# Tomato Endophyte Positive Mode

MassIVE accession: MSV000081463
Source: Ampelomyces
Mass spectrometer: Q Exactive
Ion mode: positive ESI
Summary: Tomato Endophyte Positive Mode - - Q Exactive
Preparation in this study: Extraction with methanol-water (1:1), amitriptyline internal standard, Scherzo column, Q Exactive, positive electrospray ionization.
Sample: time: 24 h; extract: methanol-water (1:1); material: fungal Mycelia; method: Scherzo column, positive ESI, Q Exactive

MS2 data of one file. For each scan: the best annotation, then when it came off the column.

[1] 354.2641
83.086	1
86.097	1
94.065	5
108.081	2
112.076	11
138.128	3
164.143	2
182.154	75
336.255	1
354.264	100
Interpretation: Ion C20H36NO4+, likely [M+H]+ of C20H35NO4; structure open. Retention 8.52 min.
Fragment ions: 94.065 C6H8N+; 112.076 C6H10NO+; 138.128 C9H16N+; 182.154 C11H20NO+; 354.264 C20H36NO4+ precursor

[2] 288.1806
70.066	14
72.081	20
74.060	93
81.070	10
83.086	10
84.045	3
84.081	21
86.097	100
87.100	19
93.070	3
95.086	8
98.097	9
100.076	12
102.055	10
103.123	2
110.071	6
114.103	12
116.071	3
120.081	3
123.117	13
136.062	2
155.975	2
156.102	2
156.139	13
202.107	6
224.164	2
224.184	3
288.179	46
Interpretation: Ion C14H26NO5+, likely [M+H]+ of C14H25NO5; structure open. Likely class: Carboxylic acids and derivatives. Retention 8.23 min.
Fragment ions: 70.066 C4H8N+; 72.081 C4H10N+; 74.060 C3H8NO+; 81.070 C6H9+; 83.086 C6H11+; 84.081 C5H10N+; 86.097 C5H12N+; 95.086 C7H11+; 98.097 C6H12N+; 100.076 C5H10NO+; 102.055 C4H8NO2+; 123.117 C9H15+; 156.139 C9H18NO+; 202.107 C9H16NO4+ loss of C5H10O; 288.179 C14H26NO5+ precursor

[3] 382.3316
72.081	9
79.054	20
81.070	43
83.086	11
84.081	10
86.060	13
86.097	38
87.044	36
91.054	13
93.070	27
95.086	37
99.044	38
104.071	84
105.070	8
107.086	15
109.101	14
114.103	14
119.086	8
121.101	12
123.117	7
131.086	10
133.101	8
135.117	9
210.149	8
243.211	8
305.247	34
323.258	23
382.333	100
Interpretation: The ion is C23H44NO3+. Retention 9.57 min.
Fragment ions: 72.081 C4H10N+; 79.054 C6H7+; 81.070 C6H9+; 83.086 C6H11+; 84.081 C5H10N+; 86.060 C4H8NO+; 86.097 C5H12N+; 87.044 C4H7O2+; 91.054 C7H7+; 93.070 C7H9+; 95.086 C7H11+; 99.044 C5H7O2+; 104.071 C4H10NO2+; 105.070 C8H9+; 107.086 C8H11+; 109.101 C8H13+; 119.086 C9H11+; 121.101 C9H13+; 123.117 C9H15+; 131.086 C10H11+; 133.101 C10H13+; 135.117 C10H15+; 210.149 C12H20NO2+; 305.247 C20H33O2+ loss of C3H11NO; 323.258 C20H35O3+ loss of C3H9N; 382.333 C23H44NO3+ precursor

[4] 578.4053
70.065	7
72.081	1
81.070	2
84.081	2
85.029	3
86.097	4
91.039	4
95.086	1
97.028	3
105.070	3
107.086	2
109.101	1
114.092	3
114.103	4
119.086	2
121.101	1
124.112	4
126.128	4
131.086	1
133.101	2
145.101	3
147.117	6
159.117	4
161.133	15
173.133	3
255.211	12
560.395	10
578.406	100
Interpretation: The ion is C33H56NO7+. Likely class: Steroids and steroid derivatives. Retention 8.59 min.
Fragment ions: 70.065 C4H8N+; 72.081 C4H10N+; 81.070 C6H9+; 84.081 C5H10N+; 85.029 C4H5O2+; 86.097 C5H12N+; 91.039 C3H7O3+; 95.086 C7H11+; 97.028 C5H5O2+; 105.070 C8H9+; 107.086 C8H11+; 109.101 C8H13+; 114.092 C6H12NO+; 119.086 C9H11+; 121.101 C9H13+; 124.112 C8H14N+; 126.128 C8H16N+; 131.086 C10H11+; 133.101 C10H13+; 145.101 C11H13+; 147.117 C11H15+; 159.117 C12H15+; 161.133 C12H17+; 173.133 C13H17+; 255.211 C19H27+; 560.395 C33H54NO6+ loss of H2O; 578.406 C33H56NO7+ precursor

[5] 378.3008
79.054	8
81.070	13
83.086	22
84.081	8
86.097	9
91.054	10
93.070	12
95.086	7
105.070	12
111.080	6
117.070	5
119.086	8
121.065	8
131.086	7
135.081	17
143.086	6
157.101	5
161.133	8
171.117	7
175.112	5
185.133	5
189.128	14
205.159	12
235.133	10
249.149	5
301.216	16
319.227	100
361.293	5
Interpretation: The ion is C23H40NO3+. Retention 9.27 min.
Fragment ions: 79.054 C6H7+; 81.070 C6H9+; 83.086 C6H11+; 84.081 C5H10N+; 86.097 C5H12N+; 91.054 C7H7+; 93.070 C7H9+; 95.086 C7H11+; 105.070 C8H9+; 111.080 C7H11O+; 117.070 C9H9+; 119.086 C9H11+; 121.065 C8H9O+; 131.086 C10H11+; 135.081 C9H11O+; 143.086 C11H11+; 157.101 C12H13+; 161.133 C12H17+; 171.117 C13H15+; 175.112 C12H15O+; 185.133 C14H17+; 189.128 C13H17O+; 205.159 C14H21O+; 235.133 C14H19O3+; 249.149 C15H21O3+; 301.216 C20H29O2+ loss of C3H11NO; 319.227 C20H31O3+ loss of C3H9N

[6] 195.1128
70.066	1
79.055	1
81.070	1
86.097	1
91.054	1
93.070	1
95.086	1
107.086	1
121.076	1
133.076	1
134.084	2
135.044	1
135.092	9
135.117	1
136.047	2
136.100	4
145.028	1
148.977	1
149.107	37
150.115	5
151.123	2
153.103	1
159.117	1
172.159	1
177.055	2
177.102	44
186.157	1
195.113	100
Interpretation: Ion C10H15N2O2+, likely [M+H]+ of C10H14N2O2; structure open. Retention 8.87 min.
Fragment ions: 135.092 C8H11N2+ loss of C2H4O2; 149.107 C9H13N2+ loss of CH2O2; 150.115 C9H14N2+•; 151.123 C9H15N2+ loss of CO2; 177.102 C10H13N2O+ loss of H2O; 195.113 C10H15N2O2+ precursor
Ranked candidates for C10H14N2O2 [M+H]+: Cc1nc(C)c(CCC(=O)O)nc1C (in silico) (0.14); other (0.86)

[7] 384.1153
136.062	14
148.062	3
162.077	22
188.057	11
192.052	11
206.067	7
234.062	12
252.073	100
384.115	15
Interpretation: [M+H]+ of S-N6-succinyladenosine (C14H17N5O8); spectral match. C(C(=O)O)C(Nc1ncnc2c1ncn2C1OC(CO)C(O)C1O)C(=O)O. Retention 8.34 min.
Fragment ions: 136.062 C5H6N5+ protonated adenine; 148.062 C6H6N5+; 162.077 C7H8N5+; 188.057 C8H6N5O+; 192.052 C7H6N5O2+; 206.067 C8H8N5O2+; 234.062 C9H8N5O3+; 252.073 C9H10N5O4+ (piece *n1cnc2c(NC(CC(=O)O)C(=O)O)ncnc21); 384.115 C14H18N5O8+ precursor

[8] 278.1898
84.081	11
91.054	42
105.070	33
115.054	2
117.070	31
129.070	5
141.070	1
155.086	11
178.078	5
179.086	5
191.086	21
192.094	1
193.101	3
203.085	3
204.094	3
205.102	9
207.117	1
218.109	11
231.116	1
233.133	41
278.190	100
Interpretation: Putatively Amitriptyline (C20H23N, [M+H]+): CN(C)CCC=C1c2ccccc2CCc2ccccc21. Belongs to Dibenzocycloheptenes. Retention 9.03 min.
Fragment ions: 84.081 C5H10N+; 91.054 C7H7+ benzyl/tropylium; 105.070 C8H9+; 115.054 C9H7+; 117.070 C9H9+; 129.070 C10H9+; 141.070 C11H9+; 155.086 C12H11+; 178.078 C14H10+•; 179.086 C14H11+ loss of C6H13N; 191.086 C15H11+ loss of C5H13N; 193.101 C15H13+ loss of C5H11N; 205.102 C16H13+ (piece *C=C1c2ccccc2CCc2ccccc21); 207.117 C16H15+ (piece *C=C1c2ccccc2CCc2ccccc21); 218.109 C17H14+•; 233.133 C18H17+ loss of C2H7N; 278.190 C20H24N+ precursor

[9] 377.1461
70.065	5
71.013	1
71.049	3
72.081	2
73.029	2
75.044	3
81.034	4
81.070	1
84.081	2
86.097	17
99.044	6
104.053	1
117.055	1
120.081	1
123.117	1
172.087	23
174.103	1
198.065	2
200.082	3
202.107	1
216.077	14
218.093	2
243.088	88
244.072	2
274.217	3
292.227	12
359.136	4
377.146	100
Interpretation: Formula C17H20N4O6, ion [M+H]+. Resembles Riboflavin (c1(C)cc2c(cc1C)nc1c(=O)[nH]c(=O)nc-1n2CC(O)C(O)C(O)CO) but not peak for peak; possibly an isomer. Retention 8.23 min.
Fragment ions: 71.013 C3H3O2+; 71.049 C4H7O+; 73.029 C3H5O2+; 75.044 C3H7O2+; 81.034 C5H5O+; 81.070 C6H9+; 99.044 C5H7O2+; 117.055 C5H9O3+; 172.087 C10H10N3+; 200.082 C11H10N3O+; 216.077 C11H10N3O2+; 218.093 C11H12N3O2+; 243.088 C12H11N4O2+; 244.072 C12H10N3O3+; 359.136 C17H19N4O5+ loss of H2O; 377.146 C17H21N4O6+ precursor

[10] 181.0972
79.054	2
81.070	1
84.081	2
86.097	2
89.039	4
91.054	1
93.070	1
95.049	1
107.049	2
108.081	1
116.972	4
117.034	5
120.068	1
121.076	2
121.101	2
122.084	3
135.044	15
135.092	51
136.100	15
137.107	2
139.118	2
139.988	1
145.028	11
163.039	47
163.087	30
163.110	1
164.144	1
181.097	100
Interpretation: The ion is C9H13N2O2+. Retention 8.71 min.
Fragment ions: 89.039 C7H5+ loss of C2H8N2O2; 107.049 C7H7O+ loss of C2H6N2O; 117.034 C8H5O+ loss of CH8N2O; 135.044 C8H7O2+ loss of CH6N2; 135.092 C8H11N2+ loss of CH2O2; 136.100 C8H12N2+•; 137.107 C8H13N2+ loss of CO2; 163.087 C9H11N2O+ loss of H2O; 181.097 C9H13N2O2+ precursor

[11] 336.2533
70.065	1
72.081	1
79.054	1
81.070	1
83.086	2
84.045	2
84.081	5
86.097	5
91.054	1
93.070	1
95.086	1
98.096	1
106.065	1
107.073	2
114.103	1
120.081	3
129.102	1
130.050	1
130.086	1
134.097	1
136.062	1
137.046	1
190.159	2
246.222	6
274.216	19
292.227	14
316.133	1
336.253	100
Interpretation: The ion is C20H34NO3+. Retention 8.76 min.
Fragment ions: 70.065 C4H8N+; 72.081 C4H10N+; 79.054 C6H7+; 81.070 C6H9+; 83.086 C6H11+; 84.045 C4H6NO+; 84.081 C5H10N+; 86.097 C5H12N+; 93.070 C7H9+; 95.086 C7H11+; 120.081 C8H10N+; 130.050 C5H8NO3+; 134.097 C9H12N+; 190.159 C13H20N+; 246.222 C17H28N+ loss of C3H6O3; 274.216 C18H28NO+ loss of C2H6O2; 292.227 C18H30NO2+ loss of C2H4O; 336.253 C20H34NO3+ precursor
